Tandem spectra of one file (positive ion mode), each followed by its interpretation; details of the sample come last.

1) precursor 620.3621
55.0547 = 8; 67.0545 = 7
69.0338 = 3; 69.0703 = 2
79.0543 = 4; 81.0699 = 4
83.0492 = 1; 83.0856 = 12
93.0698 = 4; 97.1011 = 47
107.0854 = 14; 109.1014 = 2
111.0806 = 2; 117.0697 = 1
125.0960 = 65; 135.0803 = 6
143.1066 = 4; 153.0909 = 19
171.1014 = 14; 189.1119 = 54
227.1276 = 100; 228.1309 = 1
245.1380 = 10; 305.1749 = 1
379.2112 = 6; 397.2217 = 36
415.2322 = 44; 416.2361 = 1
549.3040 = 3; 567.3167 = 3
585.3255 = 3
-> Tentative composition C30H54NO12+. RT = 336 s.
Peak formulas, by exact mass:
- 55.0547: C4H7+
- 67.0545: C5H7+
- 79.0543: C6H7+
- 83.0856: C6H11+
- 97.1011: C7H13+
- 107.0854: C8H11+
- 125.0960: C8H13O+
- 135.0803: C9H11O+
- 143.1066: C8H15O2+
- 153.0909: C9H13O2+
- 171.1014: C9H15O3+
- 189.1119: C9H17O4+
- 227.1276: C12H19O4+
- 245.1380: C12H21O5+
- 397.2217: C21H33O7+
- 415.2322: C21H35O8+

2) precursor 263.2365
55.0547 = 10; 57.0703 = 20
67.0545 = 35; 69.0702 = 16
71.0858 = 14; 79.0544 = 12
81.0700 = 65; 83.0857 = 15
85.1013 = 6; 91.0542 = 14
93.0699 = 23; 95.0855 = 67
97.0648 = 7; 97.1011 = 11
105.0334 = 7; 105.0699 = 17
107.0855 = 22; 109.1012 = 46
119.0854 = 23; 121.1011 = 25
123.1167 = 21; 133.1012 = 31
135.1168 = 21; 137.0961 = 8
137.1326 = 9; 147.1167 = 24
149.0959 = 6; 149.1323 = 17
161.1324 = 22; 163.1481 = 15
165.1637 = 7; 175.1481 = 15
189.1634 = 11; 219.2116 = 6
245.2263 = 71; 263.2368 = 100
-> Composition C18H31O+; not identified further. Class: Fatty Acyls. Estimated probability 1.00. RT = 352 s.
Peak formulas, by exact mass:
- 55.0547: C4H7+
- 57.0703: C4H9+
- 67.0545: C5H7+ (loss of C13H24O)
- 69.0702: C5H9+ (loss of C13H22O)
- 71.0858: C5H11+ (loss of C13H20O)
- 79.0544: C6H7+ (loss of C12H24O)
- 81.0700: C6H9+ (loss of C12H22O)
- 83.0857: C6H11+ (loss of C12H20O)
- 85.1013: C6H13+ (loss of C12H18O)
- 91.0542: C7H7+ (loss of C11H24O)
- 93.0699: C7H9+ (loss of C11H22O)
- 95.0855: C7H11+ (loss of C11H20O)
- 97.0648: C6H9O+ (loss of C12H22)
- 97.1011: C7H13+ (loss of C11H18O)
- 105.0699: C8H9+ (loss of C10H22O)
- 107.0855: C8H11+ (loss of C10H20O)
- 109.1012: C8H13+ (loss of C10H18O)
- 119.0854: C9H11+ (loss of C9H20O)
- 121.1011: C9H13+ (loss of C9H18O)
- 123.1167: C9H15+ (loss of C9H16O)
- 133.1012: C10H13+ (loss of C8H18O)
- 135.1168: C10H15+ (loss of C8H16O)
- 137.0961: C9H13O+ (loss of C9H18)
- 137.1326: C10H17+ (loss of C8H14O)
- 147.1167: C11H15+ (loss of C7H16O)
- 149.0959: C10H13O+ (loss of C8H18)
- 149.1323: C11H17+ (loss of C7H14O)
- 161.1324: C12H17+ (loss of C6H14O)
- 163.1481: C12H19+ (loss of C6H12O)
- 165.1637: C12H21+ (loss of C6H10O)
- 175.1481: C13H19+ (loss of C5H12O)
- 189.1634: C14H21+ (loss of C4H10O)
- 219.2116: C16H27+ (loss of C2H4O)
- 245.2263: C18H29+ (loss of H2O)
- 263.2368: C18H31O+ precursor

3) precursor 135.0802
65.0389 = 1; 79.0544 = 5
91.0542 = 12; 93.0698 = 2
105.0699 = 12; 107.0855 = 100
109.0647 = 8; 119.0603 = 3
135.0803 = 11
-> Composition C9H11O+; not identified further. Class: Benzene and substituted derivatives. Estimated probability 1.00. RT = 334 s.
Peak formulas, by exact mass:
- 79.0544: C6H7+ (loss of C3H4O)
- 91.0542: C7H7+ (loss of C2H4O)
- 105.0699: C8H9+ (loss of CH2O)
- 107.0855: C8H11+ (loss of CO)
- 109.0647: C7H9O+ (loss of C2H2)
- 135.0803: C9H11O+ precursor

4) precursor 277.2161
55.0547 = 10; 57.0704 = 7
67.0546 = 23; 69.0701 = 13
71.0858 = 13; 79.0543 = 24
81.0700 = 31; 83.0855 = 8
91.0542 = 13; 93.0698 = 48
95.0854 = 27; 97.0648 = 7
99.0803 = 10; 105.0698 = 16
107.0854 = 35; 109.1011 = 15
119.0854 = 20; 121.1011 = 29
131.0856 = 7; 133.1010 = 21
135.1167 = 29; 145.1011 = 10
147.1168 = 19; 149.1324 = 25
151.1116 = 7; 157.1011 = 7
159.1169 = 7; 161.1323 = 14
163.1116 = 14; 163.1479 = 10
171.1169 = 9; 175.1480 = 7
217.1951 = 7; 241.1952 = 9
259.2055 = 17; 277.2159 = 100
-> Composition C18H29O2+; not identified further. Estimated probability 1.00. RT = 329 s.
Peak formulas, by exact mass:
- 55.0547: C4H7+
- 57.0704: C4H9+
- 67.0546: C5H7+
- 69.0701: C5H9+
- 71.0858: C5H11+
- 79.0543: C6H7+ (loss of C12H22O2)
- 81.0700: C6H9+ (loss of C12H20O2)
- 83.0855: C6H11+ (loss of C12H18O2)
- 91.0542: C7H7+ (loss of C11H22O2)
- 93.0698: C7H9+ (loss of C11H20O2)
- 95.0854: C7H11+ (loss of C11H18O2)
- 97.0648: C6H9O+ (loss of C12H20O)
- 99.0803: C6H11O+ (loss of C12H18O)
- 105.0698: C8H9+ (loss of C10H20O2)
- 107.0854: C8H11+ (loss of C10H18O2)
- 109.1011: C8H13+ (loss of C10H16O2)
- 119.0854: C9H11+ (loss of C9H18O2)
- 121.1011: C9H13+ (loss of C9H16O2)
- 131.0856: C10H11+ (loss of C8H18O2)
- 133.1010: C10H13+ (loss of C8H16O2)
- 135.1167: C10H15+ (loss of C8H14O2)
- 145.1011: C11H13+ (loss of C7H16O2)
- 147.1168: C11H15+ (loss of C7H14O2)
- 149.1324: C11H17+ (loss of C7H12O2)
- 151.1116: C10H15O+ (loss of C8H14O)
- 159.1169: C12H15+ (loss of C6H14O2)
- 161.1323: C12H17+ (loss of C6H12O2)
- 163.1116: C11H15O+ (loss of C7H14O)
- 163.1479: C12H19+ (loss of C6H10O2)
- 175.1480: C13H19+ (loss of C5H10O2)
- 217.1951: C16H25+ (loss of C2H4O2)
- 241.1952: C18H25+ (loss of 2 H2O)
- 259.2055: C18H27O+ (loss of H2O)
- 277.2159: C18H29O2+ precursor

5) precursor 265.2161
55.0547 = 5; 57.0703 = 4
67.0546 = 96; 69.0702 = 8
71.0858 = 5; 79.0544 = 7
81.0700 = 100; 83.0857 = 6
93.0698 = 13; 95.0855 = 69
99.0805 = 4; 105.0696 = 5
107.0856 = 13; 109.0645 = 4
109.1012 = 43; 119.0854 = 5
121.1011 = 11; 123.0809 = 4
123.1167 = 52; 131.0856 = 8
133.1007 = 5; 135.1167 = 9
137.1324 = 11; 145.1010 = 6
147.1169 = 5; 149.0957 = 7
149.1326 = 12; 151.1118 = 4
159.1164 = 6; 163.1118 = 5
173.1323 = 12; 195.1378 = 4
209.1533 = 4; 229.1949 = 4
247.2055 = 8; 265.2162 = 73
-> Composition C17H29O2+; not identified further. Estimated probability 1.00. RT = 317 s.
Peak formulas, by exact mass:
- 55.0547: C4H7+
- 67.0546: C5H7+ (loss of C12H22O2)
- 69.0702: C5H9+ (loss of C12H20O2)
- 71.0858: C5H11+ (loss of C12H18O2)
- 79.0544: C6H7+ (loss of C11H22O2)
- 81.0700: C6H9+ (loss of C11H20O2)
- 83.0857: C6H11+ (loss of C11H18O2)
- 93.0698: C7H9+ (loss of C10H20O2)
- 95.0855: C7H11+ (loss of C10H18O2)
- 105.0696: C8H9+ (loss of C9H20O2)
- 107.0856: C8H11+ (loss of C9H18O2)
- 109.0645: C7H9O+ (loss of C10H20O)
- 109.1012: C8H13+ (loss of C9H16O2)
- 119.0854: C9H11+ (loss of C8H18O2)
- 121.1011: C9H13+ (loss of C8H16O2)
- 123.0809: C8H11O+ (loss of C9H18O)
- 123.1167: C9H15+ (loss of C8H14O2)
- 131.0856: C10H11+ (loss of C7H18O2)
- 133.1007: C10H13+ (loss of C7H16O2)
- 135.1167: C10H15+ (loss of C7H14O2)
- 137.1324: C10H17+ (loss of C7H12O2)
- 145.1010: C11H13+ (loss of C6H16O2)
- 147.1169: C11H15+ (loss of C6H14O2)
- 149.0957: C10H13O+ (loss of C7H16O)
- 149.1326: C11H17+ (loss of C6H12O2)
- 151.1118: C10H15O+ (loss of C7H14O)
- 163.1118: C11H15O+ (loss of C6H14O)
- 229.1949: C17H25+ (loss of 2 H2O)
- 247.2055: C17H27O+ (loss of H2O)
- 265.2162: C17H29O2+ precursor

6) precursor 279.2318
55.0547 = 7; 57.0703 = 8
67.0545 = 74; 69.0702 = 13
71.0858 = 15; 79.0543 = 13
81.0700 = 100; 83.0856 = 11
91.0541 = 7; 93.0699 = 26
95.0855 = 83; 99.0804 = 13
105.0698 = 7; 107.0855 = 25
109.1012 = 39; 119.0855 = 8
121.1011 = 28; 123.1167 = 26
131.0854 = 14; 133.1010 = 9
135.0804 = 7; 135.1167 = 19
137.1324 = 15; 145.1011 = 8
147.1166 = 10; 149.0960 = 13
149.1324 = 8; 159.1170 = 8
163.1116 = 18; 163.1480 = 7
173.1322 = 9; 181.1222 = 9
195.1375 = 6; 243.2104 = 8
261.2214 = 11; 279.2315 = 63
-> Composition C18H31O2+; not identified further. Estimated probability 1.00. RT = 327 s.
Peak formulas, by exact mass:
- 55.0547: C4H7+
- 57.0703: C4H9+
- 67.0545: C5H7+
- 69.0702: C5H9+
- 71.0858: C5H11+
- 79.0543: C6H7+
- 81.0700: C6H9+ (loss of C12H22O2)
- 83.0856: C6H11+ (loss of C12H20O2)
- 91.0541: C7H7+ (loss of C11H24O2)
- 93.0699: C7H9+ (loss of C11H22O2)
- 95.0855: C7H11+ (loss of C11H20O2)
- 99.0804: C6H11O+ (loss of C12H20O)
- 105.0698: C8H9+ (loss of C10H22O2)
- 107.0855: C8H11+ (loss of C10H20O2)
- 109.1012: C8H13+ (loss of C10H18O2)
- 119.0855: C9H11+ (loss of C9H20O2)
- 121.1011: C9H13+ (loss of C9H18O2)
- 123.1167: C9H15+ (loss of C9H16O2)
- 131.0854: C10H11+ (loss of C8H20O2)
- 133.1010: C10H13+ (loss of C8H18O2)
- 135.0804: C9H11O+ (loss of C9H20O)
- 135.1167: C10H15+ (loss of C8H16O2)
- 137.1324: C10H17+ (loss of C8H14O2)
- 145.1011: C11H13+ (loss of C7H18O2)
- 147.1166: C11H15+ (loss of C7H16O2)
- 149.0960: C10H13O+ (loss of C8H18O)
- 149.1324: C11H17+ (loss of C7H14O2)
- 163.1116: C11H15O+ (loss of C7H16O)
- 163.1480: C12H19+ (loss of C6H12O2)
- 181.1222: C11H17O2+ (loss of C7H14)
- 195.1375: C12H19O2+ (loss of C6H12)
- 243.2104: C18H27+ (loss of 2 H2O)
- 261.2214: C18H29O+ (loss of H2O)
- 279.2315: C18H31O2+ precursor

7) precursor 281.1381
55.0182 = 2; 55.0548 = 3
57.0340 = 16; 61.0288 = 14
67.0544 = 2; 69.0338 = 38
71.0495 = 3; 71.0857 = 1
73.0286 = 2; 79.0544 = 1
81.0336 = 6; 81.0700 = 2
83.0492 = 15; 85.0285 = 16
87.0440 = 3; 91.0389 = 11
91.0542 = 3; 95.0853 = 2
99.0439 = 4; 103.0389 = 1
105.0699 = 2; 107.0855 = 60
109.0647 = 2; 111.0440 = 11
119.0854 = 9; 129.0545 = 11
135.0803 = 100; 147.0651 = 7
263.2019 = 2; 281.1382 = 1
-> Composition C15H21O5+; not identified further. Estimated probability 1.00. RT = 334 s.
Peak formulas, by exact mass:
- 57.0340: C3H5O+
- 61.0288: C2H5O2+
- 69.0338: C4H5O+
- 81.0336: C5H5O+
- 83.0492: C5H7O+ (loss of C10H14O4)
- 85.0285: C4H5O2+ (loss of C11H16O3)
- 91.0389: C3H7O3+ (loss of C12H14O2)
- 107.0855: C8H11+ (loss of C7H10O5)
- 111.0440: C6H7O2+ (loss of C9H14O3)
- 119.0854: C9H11+ (loss of C6H10O5)
- 129.0545: C6H9O3+ (loss of C9H12O2)
- 135.0803: C9H11O+ (loss of C6H10O4)
- 147.0651: C6H11O4+ (loss of C9H10O)
- 281.1382: C15H21O5+ precursor
Possible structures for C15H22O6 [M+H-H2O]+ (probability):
- Cc1ccc(C2OC(CO)C(O)C(C(O)CO)O2)cc1C: 27%
- Cc1ccc(C2OCC(O)C(C(O)C(O)CO)O2)cc1C: 9%
- Cc1ccc(C2OCC(O)C(C(O)C(O)CO)O2)c(C)c1: 7%
- something else: 57%

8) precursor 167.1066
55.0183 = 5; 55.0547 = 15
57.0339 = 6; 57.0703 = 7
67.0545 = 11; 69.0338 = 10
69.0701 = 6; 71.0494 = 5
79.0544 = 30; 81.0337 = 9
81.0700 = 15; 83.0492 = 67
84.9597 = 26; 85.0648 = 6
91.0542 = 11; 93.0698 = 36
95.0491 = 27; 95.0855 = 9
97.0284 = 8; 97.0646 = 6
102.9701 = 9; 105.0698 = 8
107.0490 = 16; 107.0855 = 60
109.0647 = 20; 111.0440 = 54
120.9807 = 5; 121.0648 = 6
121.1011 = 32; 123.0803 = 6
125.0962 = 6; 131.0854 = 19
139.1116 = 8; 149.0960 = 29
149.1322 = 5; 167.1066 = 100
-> Composition C10H15O2+; not identified further. Estimated probability 1.00. RT = 318 s.
Peak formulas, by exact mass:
- 55.0183: C3H3O+ (loss of C7H12O)
- 55.0547: C4H7+ (loss of C6H8O2)
- 57.0339: C3H5O+ (loss of C7H10O)
- 57.0703: C4H9+ (loss of C6H6O2)
- 67.0545: C5H7+ (loss of C5H8O2)
- 69.0338: C4H5O+ (loss of C6H10O)
- 69.0701: C5H9+ (loss of C5H6O2)
- 71.0494: C4H7O+ (loss of C6H8O)
- 79.0544: C6H7+ (loss of C4H8O2)
- 81.0337: C5H5O+ (loss of C5H10O)
- 81.0700: C6H9+ (loss of C4H6O2)
- 83.0492: C5H7O+ (loss of C5H8O)
- 85.0648: C5H9O+ (loss of C5H6O)
- 91.0542: C7H7+ (loss of C3H8O2)
- 93.0698: C7H9+ (loss of C3H6O2)
- 95.0491: C6H7O+ (loss of C4H8O)
- 95.0855: C7H11+ (loss of C3H4O2)
- 97.0284: C5H5O2+ (loss of C5H10)
- 97.0646: C6H9O+ (loss of C4H6O)
- 105.0698: C8H9+ (loss of C2H6O2)
- 107.0490: C7H7O+ (loss of C3H8O)
- 107.0855: C8H11+ (loss of C2H4O2)
- 109.0647: C7H9O+ (loss of C3H6O)
- 111.0440: C6H7O2+ (loss of C4H8)
- 121.0648: C8H9O+ (loss of C2H6O)
- 121.1011: C9H13+ (loss of CH2O2)
- 123.0803: C8H11O+ (loss of C2H4O)
- 125.0962: C8H13O+ (loss of C2H2O)
- 131.0854: C10H11+ (loss of 2 H2O)
- 139.1116: C9H15O+ (loss of CO)
- 149.0960: C10H13O+ (loss of H2O)
- 167.1066: C10H15O2+ precursor

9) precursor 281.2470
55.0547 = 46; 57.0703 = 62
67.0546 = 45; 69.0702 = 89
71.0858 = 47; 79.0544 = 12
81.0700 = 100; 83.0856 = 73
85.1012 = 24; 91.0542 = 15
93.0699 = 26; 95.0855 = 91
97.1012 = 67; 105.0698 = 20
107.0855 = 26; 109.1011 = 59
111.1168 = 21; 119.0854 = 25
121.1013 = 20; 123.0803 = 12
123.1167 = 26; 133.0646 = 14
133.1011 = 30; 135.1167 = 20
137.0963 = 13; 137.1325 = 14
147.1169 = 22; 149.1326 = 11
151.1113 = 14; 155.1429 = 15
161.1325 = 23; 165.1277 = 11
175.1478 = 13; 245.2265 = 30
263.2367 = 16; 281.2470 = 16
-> Composition C18H33O2+; not identified further. Class: Fatty Acyls. Estimated probability 1.00. RT = 353 s.
Peak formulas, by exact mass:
- 55.0547: C4H7+
- 57.0703: C4H9+
- 67.0546: C5H7+
- 69.0702: C5H9+
- 71.0858: C5H11+
- 79.0544: C6H7+
- 81.0700: C6H9+
- 83.0856: C6H11+ (loss of C12H22O2)
- 85.1012: C6H13+ (loss of C12H20O2)
- 91.0542: C7H7+ (loss of C11H26O2)
- 93.0699: C7H9+ (loss of C11H24O2)
- 95.0855: C7H11+ (loss of C11H22O2)
- 97.1012: C7H13+ (loss of C11H20O2)
- 105.0698: C8H9+ (loss of C10H24O2)
- 107.0855: C8H11+ (loss of C10H22O2)
- 109.1011: C8H13+ (loss of C10H20O2)
- 111.1168: C8H15+ (loss of C10H18O2)
- 119.0854: C9H11+ (loss of C9H22O2)
- 121.1013: C9H13+ (loss of C9H20O2)
- 123.0803: C8H11O+ (loss of C10H22O)
- 123.1167: C9H15+ (loss of C9H18O2)
- 133.1011: C10H13+ (loss of C8H20O2)
- 135.1167: C10H15+ (loss of C8H18O2)
- 137.0963: C9H13O+ (loss of C9H20O)
- 137.1325: C10H17+ (loss of C8H16O2)
- 147.1169: C11H15+ (loss of C7H18O2)
- 149.1326: C11H17+ (loss of C7H16O2)
- 151.1113: C10H15O+ (loss of C8H18O)
- 155.1429: C10H19O+ (loss of C8H14O)
- 165.1277: C11H17O+ (loss of C7H16O)
- 245.2265: C18H29+ (loss of 2 H2O)
- 263.2367: C18H31O+ (loss of H2O)
- 281.2470: C18H33O2+ precursor

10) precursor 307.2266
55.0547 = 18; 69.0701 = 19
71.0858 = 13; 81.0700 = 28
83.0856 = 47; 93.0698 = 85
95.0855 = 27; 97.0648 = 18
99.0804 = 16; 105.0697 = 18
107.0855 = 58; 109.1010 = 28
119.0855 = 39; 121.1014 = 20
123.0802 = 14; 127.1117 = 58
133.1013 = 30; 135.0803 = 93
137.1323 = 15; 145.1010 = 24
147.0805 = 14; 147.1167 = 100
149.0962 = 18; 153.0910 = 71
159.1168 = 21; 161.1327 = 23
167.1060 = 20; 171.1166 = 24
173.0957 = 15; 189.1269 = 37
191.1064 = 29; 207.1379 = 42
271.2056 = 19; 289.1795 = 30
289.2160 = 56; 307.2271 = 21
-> Likely formula C19H30O3 ([M+H]+, ion C19H31O3+). Estimated probability 0.79. RT = 317 s.
Peak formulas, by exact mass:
- 55.0547: C4H7+
- 69.0701: C5H9+
- 71.0858: C5H11+
- 81.0700: C6H9+
- 83.0856: C6H11+
- 93.0698: C7H9+
- 95.0855: C7H11+
- 97.0648: C6H9O+
- 99.0804: C6H11O+
- 105.0697: C8H9+
- 107.0855: C8H11+
- 109.1010: C8H13+ (loss of C11H18O3)
- 119.0855: C9H11+ (loss of C10H20O3)
- 121.1014: C9H13+ (loss of C10H18O3)
- 123.0802: C8H11O+ (loss of C11H20O2)
- 127.1117: C8H15O+ (loss of C11H16O2)
- 133.1013: C10H13+ (loss of C9H18O3)
- 135.0803: C9H11O+ (loss of C10H20O2)
- 137.1323: C10H17+ (loss of C9H14O3)
- 145.1010: C11H13+ (loss of C8H18O3)
- 147.0805: C10H11O+ (loss of C9H20O2)
- 147.1167: C11H15+ (loss of C8H16O3)
- 149.0962: C10H13O+ (loss of C9H18O2)
- 153.0910: C9H13O2+ (loss of C10H18O)
- 159.1168: C12H15+ (loss of C7H16O3)
- 161.1327: C12H17+ (loss of C7H14O3)
- 167.1060: C10H15O2+ (loss of C9H16O)
- 189.1269: C13H17O+ (loss of C6H14O2)
- 191.1064: C12H15O2+ (loss of C7H16O)
- 207.1379: C13H19O2+ (loss of C6H12O)
- 271.2056: C19H27O+ (loss of 2 H2O)
- 289.2160: C19H29O2+ (loss of H2O)
- 307.2271: C19H31O3+ precursor

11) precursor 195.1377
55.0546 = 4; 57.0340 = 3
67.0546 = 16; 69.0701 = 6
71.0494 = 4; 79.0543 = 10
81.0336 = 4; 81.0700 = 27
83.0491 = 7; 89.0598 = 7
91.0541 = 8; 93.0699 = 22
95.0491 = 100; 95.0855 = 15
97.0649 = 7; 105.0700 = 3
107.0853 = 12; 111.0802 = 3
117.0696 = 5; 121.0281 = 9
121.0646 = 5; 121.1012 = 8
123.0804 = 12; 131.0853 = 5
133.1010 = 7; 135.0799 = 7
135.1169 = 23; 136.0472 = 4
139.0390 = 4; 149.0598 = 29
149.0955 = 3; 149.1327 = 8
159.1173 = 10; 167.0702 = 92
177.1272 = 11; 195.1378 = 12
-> Composition C12H19O2+; not identified further. Estimated probability 1.00. RT = 334 s.
Peak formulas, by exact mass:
- 55.0546: C4H7+ (loss of C8H12O2)
- 67.0546: C5H7+ (loss of C7H12O2)
- 69.0701: C5H9+ (loss of C7H10O2)
- 71.0494: C4H7O+ (loss of C8H12O)
- 79.0543: C6H7+ (loss of C6H12O2)
- 81.0336: C5H5O+ (loss of C7H14O)
- 81.0700: C6H9+ (loss of C6H10O2)
- 83.0491: C5H7O+ (loss of C7H12O)
- 91.0541: C7H7+ (loss of C5H12O2)
- 93.0699: C7H9+ (loss of C5H10O2)
- 95.0491: C6H7O+ (loss of C6H12O)
- 95.0855: C7H11+ (loss of C5H8O2)
- 97.0649: C6H9O+ (loss of C6H10O)
- 107.0853: C8H11+ (loss of C4H8O2)
- 117.0696: C9H9+ (loss of C3H10O2)
- 121.0646: C8H9O+ (loss of C4H10O)
- 121.1012: C9H13+ (loss of C3H6O2)
- 123.0804: C8H11O+ (loss of C4H8O)
- 131.0853: C10H11+ (loss of C2H8O2)
- 133.1010: C10H13+ (loss of C2H6O2)
- 135.0799: C9H11O+ (loss of C3H8O)
- 135.1169: C10H15+ (loss of C2H4O2)
- 149.1327: C11H17+ (loss of CH2O2)
- 159.1173: C12H15+ (loss of 2 H2O)
- 177.1272: C12H17O+ (loss of H2O)
- 195.1378: C12H19O2+ precursor

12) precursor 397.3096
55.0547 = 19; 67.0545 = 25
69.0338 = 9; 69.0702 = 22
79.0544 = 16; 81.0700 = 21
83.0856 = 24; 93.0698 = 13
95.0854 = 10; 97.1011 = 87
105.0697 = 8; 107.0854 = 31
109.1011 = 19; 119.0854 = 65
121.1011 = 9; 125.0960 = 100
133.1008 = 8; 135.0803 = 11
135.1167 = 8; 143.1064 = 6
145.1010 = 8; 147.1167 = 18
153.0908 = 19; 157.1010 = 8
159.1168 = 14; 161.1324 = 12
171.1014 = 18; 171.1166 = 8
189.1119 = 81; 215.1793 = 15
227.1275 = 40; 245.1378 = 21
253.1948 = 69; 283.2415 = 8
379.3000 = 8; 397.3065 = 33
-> Composition C27H41O2+; not identified further. Estimated probability 1.00. RT = 337 s.
Peak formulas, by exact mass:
- 55.0547: C4H7+
- 67.0545: C5H7+
- 69.0338: C4H5O+
- 69.0702: C5H9+
- 79.0544: C6H7+
- 81.0700: C6H9+
- 83.0856: C6H11+
- 93.0698: C7H9+
- 95.0854: C7H11+
- 97.1011: C7H13+
- 105.0697: C8H9+
- 107.0854: C8H11+
- 109.1011: C8H13+
- 119.0854: C9H11+
- 121.1011: C9H13+
- 125.0960: C8H13O+
- 133.1008: C10H13+
- 135.0803: C9H11O+
- 135.1167: C10H15+
- 143.1064: C8H15O2+
- 145.1010: C11H13+
- 147.1167: C11H15+
- 153.0908: C9H13O2+
- 157.1010: C12H13+
- 159.1168: C12H15+
- 161.1324: C12H17+
- 171.1166: C13H15+
- 215.1793: C16H23+ (loss of C11H18O2)
- 253.1948: C19H25+ (loss of C8H16O2)
- 283.2415: C21H31+ (loss of C6H10O2)
- 379.3000: C27H39O+ (loss of H2O)
- 397.3065: C27H41O2+ precursor

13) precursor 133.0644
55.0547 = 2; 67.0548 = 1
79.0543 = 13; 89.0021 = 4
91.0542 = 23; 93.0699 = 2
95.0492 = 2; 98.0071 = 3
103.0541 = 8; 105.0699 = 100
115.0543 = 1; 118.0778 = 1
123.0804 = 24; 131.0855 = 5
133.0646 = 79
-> Composition C9H9O+; not identified further. Class: Benzene and substituted derivatives. Estimated probability 1.00. RT = 334 s.
Peak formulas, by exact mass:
- 79.0543: C6H7+ (loss of C3H2O)
- 91.0542: C7H7+ (loss of C2H2O)
- 103.0541: C8H7+ (loss of CH2O)
- 105.0699: C8H9+ (loss of CO)
- 133.0646: C9H9O+ precursor

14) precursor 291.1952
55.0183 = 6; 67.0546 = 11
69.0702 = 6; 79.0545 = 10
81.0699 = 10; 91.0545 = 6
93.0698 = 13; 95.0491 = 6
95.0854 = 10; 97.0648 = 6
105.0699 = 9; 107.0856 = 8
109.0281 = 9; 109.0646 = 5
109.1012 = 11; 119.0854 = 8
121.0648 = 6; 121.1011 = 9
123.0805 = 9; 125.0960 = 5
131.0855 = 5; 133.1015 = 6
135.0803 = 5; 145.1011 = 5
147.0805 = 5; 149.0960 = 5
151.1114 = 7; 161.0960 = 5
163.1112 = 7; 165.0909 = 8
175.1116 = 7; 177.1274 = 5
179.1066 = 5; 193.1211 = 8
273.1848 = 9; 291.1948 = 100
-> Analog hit: FA 18:4 | [M+H]+ | delta +13.9793 | +O -H2. Formula C18H26O3, [M+H]+. Reads as CH2 oxidized to a carbonyl. The scaffold is a hypothesis. RT = 330 s.
Peak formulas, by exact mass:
- 55.0183: C3H3O+
- 67.0546: C5H7+
- 69.0702: C5H9+
- 79.0545: C6H7+
- 81.0699: C6H9+
- 91.0545: C7H7+
- 93.0698: C7H9+ (loss of C11H18O3)
- 95.0491: C6H7O+ (loss of C12H20O2)
- 95.0854: C7H11+ (loss of C11H16O3)
- 97.0648: C6H9O+ (loss of C12H18O2)
- 105.0699: C8H9+ (loss of C10H18O3)
- 107.0856: C8H11+ (loss of C10H16O3)
- 109.0281: C6H5O2+ (loss of C12H22O)
- 109.0646: C7H9O+ (loss of C11H18O2)
- 109.1012: C8H13+ (loss of C10H14O3)
- 119.0854: C9H11+ (loss of C9H16O3)
- 121.0648: C8H9O+ (loss of C10H18O2)
- 121.1011: C9H13+ (loss of C9H14O3)
- 123.0805: C8H11O+ (loss of C10H16O2)
- 131.0855: C10H11+ (loss of C8H16O3)
- 133.1015: C10H13+ (loss of C8H14O3)
- 135.0803: C9H11O+ (loss of C9H16O2)
- 145.1011: C11H13+ (loss of C7H14O3)
- 147.0805: C10H11O+ (loss of C8H16O2)
- 149.0960: C10H13O+ (loss of C8H14O2)
- 151.1114: C10H15O+ (loss of C8H12O2)
- 161.0960: C11H13O+ (loss of C7H14O2)
- 163.1112: C11H15O+ (loss of C7H12O2)
- 165.0909: C10H13O2+ (loss of C8H14O)
- 175.1116: C12H15O+ (loss of C6H12O2)
- 177.1274: C12H17O+ (loss of C6H10O2)
- 179.1066: C11H15O2+ (loss of C7H12O)
- 273.1848: C18H25O2+ (loss of H2O)
- 291.1948: C18H27O3+ precursor

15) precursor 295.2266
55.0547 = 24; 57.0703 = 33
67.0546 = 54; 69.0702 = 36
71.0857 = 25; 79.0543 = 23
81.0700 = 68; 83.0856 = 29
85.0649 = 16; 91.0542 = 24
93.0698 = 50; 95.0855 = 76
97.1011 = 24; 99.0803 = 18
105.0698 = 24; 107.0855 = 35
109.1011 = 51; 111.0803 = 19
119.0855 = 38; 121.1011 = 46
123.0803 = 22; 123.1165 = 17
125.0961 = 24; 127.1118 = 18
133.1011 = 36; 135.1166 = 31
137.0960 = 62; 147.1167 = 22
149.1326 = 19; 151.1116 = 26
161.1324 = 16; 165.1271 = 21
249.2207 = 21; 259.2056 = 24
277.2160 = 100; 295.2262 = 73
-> Composition C18H31O3+; not identified further. Estimated probability 1.00. RT = 326 s.
Peak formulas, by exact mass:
- 55.0547: C4H7+
- 57.0703: C4H9+
- 67.0546: C5H7+
- 69.0702: C5H9+
- 71.0857: C5H11+
- 79.0543: C6H7+
- 81.0700: C6H9+
- 83.0856: C6H11+
- 85.0649: C5H9O+
- 91.0542: C7H7+
- 93.0698: C7H9+
- 95.0855: C7H11+
- 97.1011: C7H13+ (loss of C11H18O3)
- 99.0803: C6H11O+ (loss of C12H20O2)
- 105.0698: C8H9+ (loss of C10H22O3)
- 107.0855: C8H11+ (loss of C10H20O3)
- 109.1011: C8H13+ (loss of C10H18O3)
- 111.0803: C7H11O+ (loss of C11H20O2)
- 119.0855: C9H11+ (loss of C9H20O3)
- 121.1011: C9H13+ (loss of C9H18O3)
- 123.0803: C8H11O+ (loss of C10H20O2)
- 123.1165: C9H15+ (loss of C9H16O3)
- 125.0961: C8H13O+ (loss of C10H18O2)
- 127.1118: C8H15O+ (loss of C10H16O2)
- 133.1011: C10H13+ (loss of C8H18O3)
- 135.1166: C10H15+ (loss of C8H16O3)
- 137.0960: C9H13O+ (loss of C9H18O2)
- 147.1167: C11H15+ (loss of C7H16O3)
- 149.1326: C11H17+ (loss of C7H14O3)
- 151.1116: C10H15O+ (loss of C8H16O2)
- 161.1324: C12H17+ (loss of C6H14O3)
- 165.1271: C11H17O+ (loss of C7H14O2)
- 249.2207: C17H29O+ (loss of CH2O2)
- 259.2056: C18H27O+ (loss of 2 H2O)
- 277.2160: C18H29O2+ (loss of H2O)
- 295.2262: C18H31O3+ precursor

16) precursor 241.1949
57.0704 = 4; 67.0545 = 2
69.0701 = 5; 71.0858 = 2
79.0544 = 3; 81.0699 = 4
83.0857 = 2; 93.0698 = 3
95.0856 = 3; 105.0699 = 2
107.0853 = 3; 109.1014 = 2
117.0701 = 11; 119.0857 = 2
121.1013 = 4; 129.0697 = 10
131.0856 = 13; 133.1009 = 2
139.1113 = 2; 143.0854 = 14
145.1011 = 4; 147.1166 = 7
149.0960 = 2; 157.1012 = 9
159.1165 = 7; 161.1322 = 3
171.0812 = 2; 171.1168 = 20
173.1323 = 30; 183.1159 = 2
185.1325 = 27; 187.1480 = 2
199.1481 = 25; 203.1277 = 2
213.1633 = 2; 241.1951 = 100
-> Composition C18H25+; not identified further. Estimated probability 0.99. RT = 343 s.
Peak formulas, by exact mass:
- 57.0704: C4H9+ (loss of C14H16)
- 67.0545: C5H7+ (loss of C13H18)
- 69.0701: C5H9+ (loss of C13H16)
- 71.0858: C5H11+ (loss of C13H14)
- 79.0544: C6H7+ (loss of C12H18)
- 81.0699: C6H9+ (loss of C12H16)
- 83.0857: C6H11+ (loss of C12H14)
- 93.0698: C7H9+ (loss of C11H16)
- 95.0856: C7H11+ (loss of C11H14)
- 105.0699: C8H9+ (loss of C10H16)
- 107.0853: C8H11+ (loss of C10H14)
- 109.1014: C8H13+ (loss of C10H12)
- 117.0701: C9H9+ (loss of C9H16)
- 119.0857: C9H11+ (loss of C9H14)
- 121.1013: C9H13+ (loss of C9H12)
- 129.0697: C10H9+ (loss of C8H16)
- 131.0856: C10H11+ (loss of C8H14)
- 133.1009: C10H13+ (loss of C8H12)
- 143.0854: C11H11+ (loss of C7H14)
- 145.1011: C11H13+ (loss of C7H12)
- 147.1166: C11H15+ (loss of C7H10)
- 157.1012: C12H13+ (loss of C6H12)
- 159.1165: C12H15+ (loss of C6H10)
- 161.1322: C12H17+ (loss of C6H8)
- 171.1168: C13H15+ (loss of C5H10)
- 173.1323: C13H17+ (loss of C5H8)
- 183.1159: C14H15+ (loss of C4H10)
- 185.1325: C14H17+ (loss of C4H8)
- 187.1480: C14H19+ (loss of C4H6)
- 199.1481: C15H19+ (loss of C3H6)
- 213.1633: C16H21+ (loss of C2H4)
- 241.1951: C18H25+ precursor

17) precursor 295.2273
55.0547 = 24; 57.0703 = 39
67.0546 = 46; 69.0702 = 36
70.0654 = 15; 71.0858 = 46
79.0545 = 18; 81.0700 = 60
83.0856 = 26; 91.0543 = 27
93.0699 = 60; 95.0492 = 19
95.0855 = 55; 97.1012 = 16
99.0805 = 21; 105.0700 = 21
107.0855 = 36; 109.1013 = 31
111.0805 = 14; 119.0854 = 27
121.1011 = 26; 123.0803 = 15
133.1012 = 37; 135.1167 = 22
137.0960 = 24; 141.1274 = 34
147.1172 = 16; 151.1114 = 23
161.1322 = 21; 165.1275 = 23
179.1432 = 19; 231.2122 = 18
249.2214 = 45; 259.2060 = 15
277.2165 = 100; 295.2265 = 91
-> [M+H]+ of FA 18:3;O, C18H30O3; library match, given at the level the spectrum supports. Only the carbons, unsaturation and extra oxygens of the chain are known. RT = 349 s.
Peak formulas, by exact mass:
- 55.0547: C4H7+
- 57.0703: C4H9+
- 67.0546: C5H7+
- 69.0702: C5H9+
- 71.0858: C5H11+
- 79.0545: C6H7+
- 81.0700: C6H9+
- 83.0856: C6H11+
- 91.0543: C7H7+
- 93.0699: C7H9+
- 95.0492: C6H7O+
- 95.0855: C7H11+
- 97.1012: C7H13+ (loss of C11H18O3)
- 99.0805: C6H11O+ (loss of C12H20O2)
- 105.0700: C8H9+ (loss of C10H22O3)
- 107.0855: C8H11+ (loss of C10H20O3)
- 109.1013: C8H13+ (loss of C10H18O3)
- 119.0854: C9H11+ (loss of C9H20O3)
- 121.1011: C9H13+ (loss of C9H18O3)
- 123.0803: C8H11O+ (loss of C10H20O2)
- 133.1012: C10H13+ (loss of C8H18O3)
- 135.1167: C10H15+ (loss of C8H16O3)
- 137.0960: C9H13O+ (loss of C9H18O2)
- 147.1172: C11H15+ (loss of C7H16O3)
- 151.1114: C10H15O+ (loss of C8H16O2)
- 161.1322: C12H17+ (loss of C6H14O3)
- 165.1275: C11H17O+ (loss of C7H14O2)
- 179.1432: C12H19O+ (loss of C6H12O2)
- 277.2165: C18H29O2+ (loss of H2O)
- 295.2265: C18H31O3+ precursor

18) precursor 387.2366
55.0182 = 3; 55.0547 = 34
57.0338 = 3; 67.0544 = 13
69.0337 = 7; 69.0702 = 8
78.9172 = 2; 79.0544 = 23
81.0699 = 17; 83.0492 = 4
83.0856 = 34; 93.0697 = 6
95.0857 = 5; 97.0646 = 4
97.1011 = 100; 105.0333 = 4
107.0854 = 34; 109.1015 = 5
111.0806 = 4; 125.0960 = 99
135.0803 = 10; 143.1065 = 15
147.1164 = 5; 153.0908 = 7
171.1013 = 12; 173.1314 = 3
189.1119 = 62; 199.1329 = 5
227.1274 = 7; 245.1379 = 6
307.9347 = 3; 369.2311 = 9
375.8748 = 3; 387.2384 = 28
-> Composition C20H35O7+; not identified further. Estimated probability 1.00. RT = 319 s.
Peak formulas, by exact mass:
- 55.0547: C4H7+
- 67.0544: C5H7+
- 69.0337: C4H5O+
- 69.0702: C5H9+
- 79.0544: C6H7+
- 81.0699: C6H9+
- 83.0492: C5H7O+
- 83.0856: C6H11+
- 93.0697: C7H9+
- 95.0857: C7H11+
- 97.1011: C7H13+
- 107.0854: C8H11+
- 109.1015: C8H13+
- 125.0960: C8H13O+
- 135.0803: C9H11O+
- 143.1065: C8H15O2+
- 147.1164: C11H15+
- 153.0908: C9H13O2+
- 171.1013: C9H15O3+
- 189.1119: C9H17O4+ (loss of C11H18O3)
- 199.1329: C11H19O3+ (loss of C9H16O4)
- 227.1274: C12H19O4+ (loss of C8H16O3)
- 245.1379: C12H21O5+ (loss of C8H14O2)
- 387.2384: C20H35O7+ precursor

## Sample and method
Source given for the study: environmental samples
Mass spectrometer: Q Exactive
Run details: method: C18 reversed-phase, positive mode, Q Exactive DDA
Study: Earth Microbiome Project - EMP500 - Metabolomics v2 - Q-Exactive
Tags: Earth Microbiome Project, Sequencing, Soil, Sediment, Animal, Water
